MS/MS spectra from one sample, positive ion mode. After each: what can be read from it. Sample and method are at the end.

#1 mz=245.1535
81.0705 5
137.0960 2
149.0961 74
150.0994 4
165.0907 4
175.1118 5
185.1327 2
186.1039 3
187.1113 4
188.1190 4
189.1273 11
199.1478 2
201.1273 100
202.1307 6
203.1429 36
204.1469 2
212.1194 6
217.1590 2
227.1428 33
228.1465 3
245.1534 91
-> The ion is C16H21O2+. Likely class: Benzopyrans. Eluted at 4.9 min.
Peak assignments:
- 81.0705 = C6H9+
- 149.0961 = C10H13O+
- 175.1118 = C12H15O+
- 189.1273 = C13H17O+
- 201.1273 = C14H17O+
- 203.1429 = C14H19O+
- 227.1428 = C16H19O+
- 245.1534 = precursor

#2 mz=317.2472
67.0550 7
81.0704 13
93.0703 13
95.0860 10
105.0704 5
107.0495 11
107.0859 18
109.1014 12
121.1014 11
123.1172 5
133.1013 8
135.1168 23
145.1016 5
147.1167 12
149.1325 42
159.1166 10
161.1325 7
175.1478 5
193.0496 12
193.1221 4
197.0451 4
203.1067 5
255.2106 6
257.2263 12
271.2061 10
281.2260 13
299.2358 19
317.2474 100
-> The ion is C21H33O2+. Eluted at 4.9 min.
Peak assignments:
- 67.0550 = C5H7+
- 81.0704 = C6H9+
- 93.0703 = C7H9+
- 95.0860 = C7H11+
- 105.0704 = C8H9+
- 107.0495 = C7H7O+
- 107.0859 = C8H11+
- 109.1014 = C8H13+
- 121.1014 = C9H13+
- 123.1172 = C9H15+
- 133.1013 = C10H13+
- 135.1168 = C10H15+
- 145.1016 = C11H13+
- 147.1167 = C11H15+
- 149.1325 = C11H17+
- 159.1166 = C12H15+
- 161.1325 = C12H17+
- 175.1478 = C13H19+
- 193.1221 = C12H17O2+
- 203.1067 = C13H15O2+
- 255.2106 = C19H27+
- 257.2263 = C19H29+
- 271.2061 = C19H27O+
- 281.2260 = C21H29+
- 317.2474 = precursor

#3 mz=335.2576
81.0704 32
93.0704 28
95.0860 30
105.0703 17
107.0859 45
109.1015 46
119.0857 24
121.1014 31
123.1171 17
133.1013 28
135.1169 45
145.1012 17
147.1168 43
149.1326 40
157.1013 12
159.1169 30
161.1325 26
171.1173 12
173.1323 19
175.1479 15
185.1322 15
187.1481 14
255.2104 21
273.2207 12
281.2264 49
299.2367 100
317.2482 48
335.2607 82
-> C21H34O3, [M+H]+: 11-Keto-pregnanediol or an isomer (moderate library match). CC(O)C1CCC2C3CCC4CC(O)CCC4(C)C3C(=O)CC12C. Class: Lipids and lipid-like molecules / Steroids and steroid derivatives. Eluted at 4.9 min.
Peak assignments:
- 95.0860 = C7H11+
- 105.0703 = C8H9+
- 107.0859 = C8H11+
- 109.1015 = C8H13+
- 119.0857 = C9H11+
- 121.1014 = C9H13+
- 123.1171 = C9H15+
- 133.1013 = C10H13+
- 135.1169 = C10H15+
- 145.1012 = C11H13+
- 147.1168 = C11H15+
- 149.1326 = C11H17+
- 157.1013 = C12H13+
- 159.1169 = C12H15+
- 161.1325 = C12H17+
- 171.1173 = C13H15+
- 173.1323 = C13H17+
- 175.1479 = C13H19+
- 187.1481 = C14H19+
- 255.2104 = C19H27+
- 281.2264 = C21H29+
- 299.2367 = C21H31O+
- 317.2482 = C21H33O2+
- 335.2607 = precursor

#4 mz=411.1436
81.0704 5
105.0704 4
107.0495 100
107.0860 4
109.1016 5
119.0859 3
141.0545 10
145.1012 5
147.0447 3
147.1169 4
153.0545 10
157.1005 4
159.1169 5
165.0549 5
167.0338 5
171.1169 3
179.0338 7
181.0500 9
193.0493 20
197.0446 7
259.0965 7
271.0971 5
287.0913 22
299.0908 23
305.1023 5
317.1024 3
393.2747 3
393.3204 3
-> Ion C23H23O7+, likely [M+H]+ of C23H22O7; structure open. Likely class: Diarylheptanoids. Eluted at 5.0 min.
Peak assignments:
- 81.0704 = C6H9+
- 107.0495 = C7H7O+
- 107.0860 = C8H11+
- 109.1016 = C8H13+
- 141.0545 = C7H9O3+
- 145.1012 = C11H13+
- 153.0545 = C8H9O3+
- 159.1169 = C12H15+
- 165.0549 = C9H9O3+
- 167.0338 = C8H7O4+
- 179.0338 = C9H7O4+
- 181.0500 = C9H9O4+
- 193.0493 = C10H9O4+
- 197.0446 = C9H9O5+
- 259.0965 = C15H15O4+
- 271.0971 = C16H15O4+
- 287.0913 = C16H15O5+
- 299.0908 = C17H15O5+
- 305.1023 = C16H17O6+
Chance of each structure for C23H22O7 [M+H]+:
- COc1cc(O)c(Cc2ccccc2O)c(O)c1C(=O)C(O)Cc1ccc(O)cc1 (in silico) (0.15)
- none of these (0.85)

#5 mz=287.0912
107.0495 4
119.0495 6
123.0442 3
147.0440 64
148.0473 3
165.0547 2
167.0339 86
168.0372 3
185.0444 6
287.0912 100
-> Neutral formula C16H14O5 ([M+H]+); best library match Sakuranetin, SMILES O1c2cc(OC)cc(O)c2C(=O)CC1c1ccc(O)cc1. (Phenylpropanoids and polyketides / Flavonoids) May be an in-source fragment of scan 4. Eluted at 5.0 min.
Peak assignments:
- 107.0495 = C7H7O+
- 119.0495 = C8H7O+
- 123.0442 = C7H7O2+
- 147.0440 = C9H7O2+
- 165.0547 = C9H9O3+
- 167.0339 = C8H7O4+
- 287.0912 = precursor

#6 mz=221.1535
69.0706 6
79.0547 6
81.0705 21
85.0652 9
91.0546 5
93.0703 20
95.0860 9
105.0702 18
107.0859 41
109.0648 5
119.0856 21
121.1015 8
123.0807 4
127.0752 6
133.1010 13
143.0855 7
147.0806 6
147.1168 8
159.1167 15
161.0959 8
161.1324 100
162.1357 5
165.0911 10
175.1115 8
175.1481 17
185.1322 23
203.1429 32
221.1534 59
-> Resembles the [M+H-H2O]+ spectrum of Walleminone (C=C1CC(O)C(O)C(C)C(=O)CC2C1CC2(C)C, m/z 235.1693); the precursor differs by -CH2. Ion formula C14H21O2+. The link is tentative. Eluted at 5.0 min.
Peak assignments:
- 69.0706 = C5H9+
- 79.0547 = C6H7+
- 81.0705 = C6H9+
- 91.0546 = C7H7+
- 93.0703 = C7H9+
- 95.0860 = C7H11+
- 105.0702 = C8H9+
- 107.0859 = C8H11+
- 109.0648 = C7H9O+
- 119.0856 = C9H11+
- 121.1015 = C9H13+
- 123.0807 = C8H11O+
- 127.0752 = C7H11O2+
- 133.1010 = C10H13+
- 143.0855 = C11H11+
- 147.0806 = C10H11O+
- 147.1168 = C11H15+
- 159.1167 = C12H15+
- 161.0959 = C11H13O+
- 161.1324 = C12H17+
- 165.0911 = C10H13O2+
- 175.1115 = C12H15O+
- 175.1481 = C13H19+
- 185.1322 = C14H17+
- 203.1429 = C14H19O+
- 221.1534 = precursor

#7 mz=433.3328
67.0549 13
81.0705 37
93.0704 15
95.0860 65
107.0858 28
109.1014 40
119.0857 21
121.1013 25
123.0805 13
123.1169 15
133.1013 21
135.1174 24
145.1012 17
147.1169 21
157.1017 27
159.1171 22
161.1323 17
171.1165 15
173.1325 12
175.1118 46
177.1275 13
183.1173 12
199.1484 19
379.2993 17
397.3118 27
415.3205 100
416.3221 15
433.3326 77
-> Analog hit: 7-Oxocholesterol | CC(C)CCCC(C)C1CCC2C3C(=O)C=C4CC(O)CCC4(C)C3CCC12C | [M+H]+ | delta +31.9898 | +O2. So [M+H]+ of C27H44O4. Likely change: two more oxygens. The link is tentative. Eluted at 5.0 min.
Peak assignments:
- 67.0549 = C5H7+
- 81.0705 = C6H9+
- 93.0704 = C7H9+
- 95.0860 = C7H11+
- 107.0858 = C8H11+
- 109.1014 = C8H13+
- 119.0857 = C9H11+
- 121.1013 = C9H13+
- 123.1169 = C9H15+
- 133.1013 = C10H13+
- 135.1174 = C10H15+
- 145.1012 = C11H13+
- 147.1169 = C11H15+
- 157.1017 = C12H13+
- 159.1171 = C12H15+
- 171.1165 = C13H15+
- 173.1325 = C13H17+
- 175.1118 = C12H15O+
- 177.1275 = C12H17O+
- 199.1484 = C15H19+
- 397.3118 = C27H41O2+
- 415.3205 = C27H43O3+
- 433.3326 = precursor

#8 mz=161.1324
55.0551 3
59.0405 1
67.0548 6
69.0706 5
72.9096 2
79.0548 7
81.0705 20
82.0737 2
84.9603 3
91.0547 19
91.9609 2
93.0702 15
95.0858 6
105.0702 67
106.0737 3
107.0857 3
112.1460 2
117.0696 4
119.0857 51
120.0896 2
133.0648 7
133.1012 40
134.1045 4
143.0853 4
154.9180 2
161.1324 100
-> The ion is C12H17+. Eluted at 5.0 min.
Peak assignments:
- 55.0551 = C4H7+
- 67.0548 = C5H7+
- 69.0706 = C5H9+
- 79.0548 = C6H7+
- 81.0705 = C6H9+
- 91.0547 = C7H7+
- 93.0702 = C7H9+
- 95.0858 = C7H11+
- 105.0702 = C8H9+
- 107.0857 = C8H11+
- 117.0696 = C9H9+
- 119.0857 = C9H11+
- 133.1012 = C10H13+
- 161.1324 = precursor

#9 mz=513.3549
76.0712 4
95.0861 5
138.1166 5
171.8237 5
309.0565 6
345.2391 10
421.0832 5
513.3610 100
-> Unassigned. Eluted at 5.0 min.

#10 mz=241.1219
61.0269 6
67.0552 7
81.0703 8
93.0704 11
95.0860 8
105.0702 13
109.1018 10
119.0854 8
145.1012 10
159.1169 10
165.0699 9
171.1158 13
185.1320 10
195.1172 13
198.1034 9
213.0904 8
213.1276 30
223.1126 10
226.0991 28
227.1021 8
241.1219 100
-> The ion is C16H17O2+. Eluted at 5.0 min.
Peak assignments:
- 67.0552 = C5H7+
- 81.0703 = C6H9+
- 93.0704 = C7H9+
- 95.0860 = C7H11+
- 105.0702 = C8H9+
- 109.1018 = C8H13+
- 119.0854 = C9H11+
- 145.1012 = C11H13+
- 159.1169 = C12H15+
- 165.0699 = C13H9+
- 185.1320 = C14H17+
- 195.1172 = C15H15+
- 198.1034 = C14H14O+•
- 213.0904 = C14H13O2+
- 213.1276 = C15H17O+
- 223.1126 = C16H15O+
- 226.0991 = C15H14O2+•
- 241.1219 = precursor

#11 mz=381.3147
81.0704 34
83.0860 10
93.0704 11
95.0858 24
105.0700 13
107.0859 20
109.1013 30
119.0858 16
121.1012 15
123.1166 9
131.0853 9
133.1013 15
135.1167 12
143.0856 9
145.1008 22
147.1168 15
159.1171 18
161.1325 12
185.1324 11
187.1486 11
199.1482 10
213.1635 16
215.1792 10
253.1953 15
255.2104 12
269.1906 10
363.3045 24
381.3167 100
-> The ion is C27H41O+. Likely class: Steroids and steroid derivatives. Eluted at 5.1 min.
Peak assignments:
- 81.0704 = C6H9+
- 83.0860 = C6H11+
- 93.0704 = C7H9+
- 95.0858 = C7H11+
- 105.0700 = C8H9+
- 107.0859 = C8H11+
- 109.1013 = C8H13+
- 119.0858 = C9H11+
- 121.1012 = C9H13+
- 123.1166 = C9H15+
- 131.0853 = C10H11+
- 133.1013 = C10H13+
- 135.1167 = C10H15+
- 143.0856 = C11H11+
- 145.1008 = C11H13+
- 147.1168 = C11H15+
- 159.1171 = C12H15+
- 161.1325 = C12H17+
- 185.1324 = C14H17+
- 187.1486 = C14H19+
- 199.1482 = C15H19+
- 213.1635 = C16H21+
- 215.1792 = C16H23+
- 253.1953 = C19H25+
- 255.2104 = C19H27+
- 269.1906 = C19H25O+
- 363.3045 = C27H39+
- 381.3167 = precursor

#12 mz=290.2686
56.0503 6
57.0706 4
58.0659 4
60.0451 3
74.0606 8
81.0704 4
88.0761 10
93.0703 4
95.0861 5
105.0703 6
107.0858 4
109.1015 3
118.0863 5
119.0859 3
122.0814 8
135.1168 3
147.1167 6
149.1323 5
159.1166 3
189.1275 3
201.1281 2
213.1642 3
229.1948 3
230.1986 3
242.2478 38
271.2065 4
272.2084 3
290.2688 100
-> Ion formula probably C16H36NO3+. Eluted at 5.1 min.
Peak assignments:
- 56.0503 = C3H6N+
- 57.0706 = C4H9+
- 58.0659 = C3H8N+
- 60.0451 = C2H6NO+
- 74.0606 = C3H8NO+
- 81.0704 = C6H9+
- 88.0761 = C4H10NO+
- 93.0703 = C7H9+
- 95.0861 = C7H11+
- 105.0703 = C8H9+
- 107.0858 = C8H11+
- 109.1015 = C8H13+
- 118.0863 = C5H12NO2+
- 119.0859 = C9H11+
- 122.0814 = C4H12NO3+
- 135.1168 = C10H15+
- 147.1167 = C11H15+
- 149.1323 = C11H17+
- 242.2478 = C15H32NO+
- 290.2688 = precursor

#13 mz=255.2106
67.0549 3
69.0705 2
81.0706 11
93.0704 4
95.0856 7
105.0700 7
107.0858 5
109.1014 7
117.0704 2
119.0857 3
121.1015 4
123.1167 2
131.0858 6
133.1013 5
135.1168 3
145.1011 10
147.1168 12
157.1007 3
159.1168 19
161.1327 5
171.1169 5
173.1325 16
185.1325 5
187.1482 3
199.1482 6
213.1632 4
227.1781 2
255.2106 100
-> The ion is C19H27+. Likely class: Steroids and steroid derivatives. Eluted at 5.1 min.
Peak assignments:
- 67.0549 = C5H7+
- 69.0705 = C5H9+
- 81.0706 = C6H9+
- 93.0704 = C7H9+
- 95.0856 = C7H11+
- 105.0700 = C8H9+
- 107.0858 = C8H11+
- 109.1014 = C8H13+
- 117.0704 = C9H9+
- 119.0857 = C9H11+
- 121.1015 = C9H13+
- 123.1167 = C9H15+
- 131.0858 = C10H11+
- 133.1013 = C10H13+
- 135.1168 = C10H15+
- 145.1011 = C11H13+
- 147.1168 = C11H15+
- 157.1007 = C12H13+
- 159.1168 = C12H15+
- 161.1327 = C12H17+
- 171.1169 = C13H15+
- 173.1325 = C13H17+
- 185.1325 = C14H17+
- 187.1482 = C14H19+
- 199.1482 = C15H19+
- 213.1632 = C16H21+
- 255.2106 = precursor

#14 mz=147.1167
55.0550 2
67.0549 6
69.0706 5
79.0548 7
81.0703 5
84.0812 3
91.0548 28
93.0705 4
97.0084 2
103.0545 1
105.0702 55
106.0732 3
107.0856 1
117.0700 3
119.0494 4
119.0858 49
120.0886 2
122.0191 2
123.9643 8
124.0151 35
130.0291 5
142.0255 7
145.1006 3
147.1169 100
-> The ion is C11H15+. Eluted at 5.1 min.
Peak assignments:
- 67.0549 = C5H7+
- 69.0706 = C5H9+
- 79.0548 = C6H7+
- 81.0703 = C6H9+
- 91.0548 = C7H7+
- 93.0705 = C7H9+
- 105.0702 = C8H9+
- 117.0700 = C9H9+
- 119.0858 = C9H11+
- 147.1169 = precursor

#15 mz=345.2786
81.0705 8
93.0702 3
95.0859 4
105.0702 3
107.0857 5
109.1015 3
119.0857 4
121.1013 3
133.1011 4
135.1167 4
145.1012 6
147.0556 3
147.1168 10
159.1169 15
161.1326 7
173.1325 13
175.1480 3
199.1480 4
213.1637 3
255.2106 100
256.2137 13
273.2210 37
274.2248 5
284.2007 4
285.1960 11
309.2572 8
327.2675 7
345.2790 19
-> The ion is C23H37O2+. Likely class: Steroids and steroid derivatives. Eluted at 5.1 min.
Peak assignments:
- 81.0705 = C6H9+
- 95.0859 = C7H11+
- 107.0857 = C8H11+
- 145.1012 = C11H13+
- 147.1168 = C11H15+
- 159.1169 = C12H15+
- 161.1326 = C12H17+
- 173.1325 = C13H17+
- 199.1480 = C15H19+
- 255.2106 = C19H27+
- 273.2210 = C19H29O+
- 309.2572 = C23H33+
- 327.2675 = C23H35O+
- 345.2790 = precursor

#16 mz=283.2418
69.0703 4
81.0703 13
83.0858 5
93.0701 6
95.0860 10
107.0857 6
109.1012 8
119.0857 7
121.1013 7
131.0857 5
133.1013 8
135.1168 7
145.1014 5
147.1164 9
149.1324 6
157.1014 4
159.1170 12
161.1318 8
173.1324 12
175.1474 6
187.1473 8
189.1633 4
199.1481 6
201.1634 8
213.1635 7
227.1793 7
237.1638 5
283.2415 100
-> The ion is C21H31+. Eluted at 5.1 min.
Peak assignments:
- 69.0703 = C5H9+
- 81.0703 = C6H9+
- 83.0858 = C6H11+
- 93.0701 = C7H9+
- 95.0860 = C7H11+
- 107.0857 = C8H11+
- 109.1012 = C8H13+
- 119.0857 = C9H11+
- 121.1013 = C9H13+
- 131.0857 = C10H11+
- 133.1013 = C10H13+
- 135.1168 = C10H15+
- 145.1014 = C11H13+
- 147.1164 = C11H15+
- 149.1324 = C11H17+
- 157.1014 = C12H13+
- 159.1170 = C12H15+
- 161.1318 = C12H17+
- 173.1324 = C13H17+
- 175.1474 = C13H19+
- 189.1633 = C14H21+
- 199.1481 = C15H19+
- 201.1634 = C15H21+
- 213.1635 = C16H21+
- 227.1793 = C17H23+
- 283.2415 = precursor
Chance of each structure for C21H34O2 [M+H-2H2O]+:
- C=CC1CCC2C3C(O)CC4CC(O)CCC4(C)C3CCC12C (0.13)
- C=CC1CCC2C3CCC4CC(O)CCC4(C)C3CC(O)C12C (0.09)
- none of these (0.78)

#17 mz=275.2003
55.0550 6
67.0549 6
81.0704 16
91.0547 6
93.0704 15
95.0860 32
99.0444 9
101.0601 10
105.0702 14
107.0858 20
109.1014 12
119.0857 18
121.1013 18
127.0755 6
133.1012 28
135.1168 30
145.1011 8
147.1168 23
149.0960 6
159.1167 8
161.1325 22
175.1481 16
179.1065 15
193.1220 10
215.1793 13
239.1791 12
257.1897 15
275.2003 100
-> The ion is C18H27O2+. Eluted at 5.1 min.
Peak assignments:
- 55.0550 = C4H7+
- 67.0549 = C5H7+
- 81.0704 = C6H9+
- 91.0547 = C7H7+
- 93.0704 = C7H9+
- 95.0860 = C7H11+
- 99.0444 = C5H7O2+
- 101.0601 = C5H9O2+
- 105.0702 = C8H9+
- 107.0858 = C8H11+
- 109.1014 = C8H13+
- 119.0857 = C9H11+
- 121.1013 = C9H13+
- 127.0755 = C7H11O2+
- 133.1012 = C10H13+
- 135.1168 = C10H15+
- 145.1011 = C11H13+
- 147.1168 = C11H15+
- 149.0960 = C10H13O+
- 159.1167 = C12H15+
- 161.1325 = C12H17+
- 175.1481 = C13H19+
- 179.1065 = C11H15O2+
- 193.1220 = C12H17O2+
- 215.1793 = C16H23+
- 239.1791 = C18H23+
- 257.1897 = C18H25O+
- 275.2003 = precursor

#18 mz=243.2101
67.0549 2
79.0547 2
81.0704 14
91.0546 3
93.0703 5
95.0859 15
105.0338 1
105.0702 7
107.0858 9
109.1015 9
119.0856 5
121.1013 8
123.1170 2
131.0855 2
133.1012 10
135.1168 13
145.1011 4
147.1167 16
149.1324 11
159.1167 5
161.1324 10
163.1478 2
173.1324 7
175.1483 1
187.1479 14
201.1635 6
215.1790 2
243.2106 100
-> The ion is C18H27+. Eluted at 5.1 min.
Peak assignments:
- 67.0549 = C5H7+
- 79.0547 = C6H7+
- 81.0704 = C6H9+
- 91.0546 = C7H7+
- 93.0703 = C7H9+
- 95.0859 = C7H11+
- 105.0702 = C8H9+
- 107.0858 = C8H11+
- 109.1015 = C8H13+
- 119.0856 = C9H11+
- 121.1013 = C9H13+
- 123.1170 = C9H15+
- 131.0855 = C10H11+
- 133.1012 = C10H13+
- 135.1168 = C10H15+
- 145.1011 = C11H13+
- 147.1167 = C11H15+
- 149.1324 = C11H17+
- 159.1167 = C12H15+
- 161.1324 = C12H17+
- 163.1478 = C12H19+
- 173.1324 = C13H17+
- 175.1483 = C13H19+
- 187.1479 = C14H19+
- 201.1635 = C15H21+
- 215.1790 = C16H23+
- 243.2106 = precursor

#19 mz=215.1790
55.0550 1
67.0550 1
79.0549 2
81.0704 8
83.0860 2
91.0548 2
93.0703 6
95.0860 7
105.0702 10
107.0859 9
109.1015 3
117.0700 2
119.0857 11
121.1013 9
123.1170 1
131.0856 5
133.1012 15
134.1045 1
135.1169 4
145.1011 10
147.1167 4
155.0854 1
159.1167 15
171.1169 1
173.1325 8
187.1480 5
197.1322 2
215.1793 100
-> The ion is C16H23+. May be an in-source fragment. Eluted at 5.1 min.
Peak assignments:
- 55.0550 = C4H7+
- 67.0550 = C5H7+
- 79.0549 = C6H7+
- 81.0704 = C6H9+
- 83.0860 = C6H11+
- 91.0548 = C7H7+
- 93.0703 = C7H9+
- 95.0860 = C7H11+
- 105.0702 = C8H9+
- 107.0859 = C8H11+
- 109.1015 = C8H13+
- 117.0700 = C9H9+
- 119.0857 = C9H11+
- 121.1013 = C9H13+
- 123.1170 = C9H15+
- 131.0856 = C10H11+
- 133.1012 = C10H13+
- 135.1169 = C10H15+
- 145.1011 = C11H13+
- 147.1167 = C11H15+
- 159.1167 = C12H15+
- 171.1169 = C13H15+
- 173.1325 = C13H17+
- 187.1480 = C14H19+
- 215.1793 = precursor

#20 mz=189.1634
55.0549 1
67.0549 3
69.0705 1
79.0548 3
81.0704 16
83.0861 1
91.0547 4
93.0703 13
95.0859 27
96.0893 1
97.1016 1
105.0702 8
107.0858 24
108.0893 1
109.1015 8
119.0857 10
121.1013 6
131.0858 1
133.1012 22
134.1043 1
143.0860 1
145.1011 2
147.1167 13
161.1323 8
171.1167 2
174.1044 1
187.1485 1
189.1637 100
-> The ion is C14H21+. Eluted at 5.1 min.
Peak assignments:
- 55.0549 = C4H7+
- 67.0549 = C5H7+
- 69.0705 = C5H9+
- 79.0548 = C6H7+
- 81.0704 = C6H9+
- 91.0547 = C7H7+
- 93.0703 = C7H9+
- 95.0859 = C7H11+
- 105.0702 = C8H9+
- 107.0858 = C8H11+
- 109.1015 = C8H13+
- 119.0857 = C9H11+
- 121.1013 = C9H13+
- 133.1012 = C10H13+
- 145.1011 = C11H13+
- 147.1167 = C11H15+
- 161.1323 = C12H17+
- 189.1637 = precursor

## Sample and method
Sample origin: Rattus norvegicus
Mass spectrometer: Q Exactive
Preparation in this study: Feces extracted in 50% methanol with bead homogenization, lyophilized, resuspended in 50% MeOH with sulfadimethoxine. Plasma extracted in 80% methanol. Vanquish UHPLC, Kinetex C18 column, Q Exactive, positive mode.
Latitude and longitude as deposited: 42.06 N, 87.67 W
Method: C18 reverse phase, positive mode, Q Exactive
Treatment: prebiotic diet (GOS and polydextrose)
Strain: Sprague Dawley
Extract: methanol-water methanol-water (1:1)
Time: time point 2
Material: feces
Dataset: ONR Primary - Stool and Plasma
